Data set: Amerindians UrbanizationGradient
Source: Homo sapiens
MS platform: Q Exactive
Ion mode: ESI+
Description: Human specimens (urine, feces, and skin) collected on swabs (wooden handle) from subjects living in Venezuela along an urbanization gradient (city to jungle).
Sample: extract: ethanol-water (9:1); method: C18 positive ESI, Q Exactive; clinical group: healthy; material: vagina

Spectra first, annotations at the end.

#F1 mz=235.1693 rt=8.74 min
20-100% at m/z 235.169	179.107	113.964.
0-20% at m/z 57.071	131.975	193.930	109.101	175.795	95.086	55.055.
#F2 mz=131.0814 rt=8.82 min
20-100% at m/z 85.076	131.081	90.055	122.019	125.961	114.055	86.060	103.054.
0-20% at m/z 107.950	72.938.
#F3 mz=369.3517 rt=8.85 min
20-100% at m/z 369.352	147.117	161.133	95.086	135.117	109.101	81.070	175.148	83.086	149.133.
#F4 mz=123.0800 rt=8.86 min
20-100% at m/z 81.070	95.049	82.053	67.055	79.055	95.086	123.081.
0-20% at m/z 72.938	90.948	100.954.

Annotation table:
F1 (235.1693): Likely formula C15H22O2 ([M+H]+, ion C15H23O2+).
Ranked candidates for C15H22O2 [M+H]+: 3,5-Ditert-butyl-4-hydroxybenzaldehyde, CC(C)(C)c1cc(C=O)cc(C(C)(C)C)c1O (0.49); 5-tert-butyl-2-propyl-2,3-dihydro-1-benzofuran-3-ol, CCCC1Oc2ccc(C(C)(C)C)cc2C1O (0.10); 3,5-Di-tert-butylsalicylaldehyde, CC(C)(C)c1cc(C=O)c(O)c(C(C)(C)C)c1 (0.09); other (0.32)
Annotated peaks: 55.055 C4H7+ (loss of C11H16O2); 57.071 C4H9+ (loss of C11H14O2); 95.086 C7H11+ (loss of C8H12O2); 109.101 C8H13+ (loss of C7H10O2); 179.107 C11H15O2+ (loss of C4H8); 235.169 C15H23O2+ (precursor)
F2 (131.0814): Ion formula C5H11N2O2+; adduct and structure open. Class: Carboxylic acids and derivatives. Confidence 0.96.
Annotated peaks: 85.076 C4H9N2+ (loss of CH2O2); 86.060 C4H8NO+ (loss of CH3NO); 90.055 C3H8NO2+ (loss of C2H3N); 114.055 C5H8NO2+ (loss of NH3); 131.081 C5H11N2O2+ (precursor)
F3 (369.3517): Ion formula C27H45+; adduct and structure open. Class: Steroids and steroid derivatives. Confidence 1.00.
Annotated peaks: 81.070 C6H9+; 83.086 C6H11+; 95.086 C7H11+; 109.101 C8H13+; 135.117 C10H15+; 147.117 C11H15+; 149.133 C11H17+; 161.133 C12H17+; 175.148 C13H19+ (loss of C14H26); 369.352 C27H45+ (precursor)
F4 (123.0800): Ion formula C8H11O+; adduct and structure open.
Annotated peaks: 67.055 C5H7+ (loss of C3H4O); 79.055 C6H7+ (loss of C2H4O); 81.070 C6H9+ (loss of C2H2O); 95.049 C6H7O+ (loss of C2H4); 95.086 C7H11+ (loss of CO); 123.081 C8H11O+ (precursor)
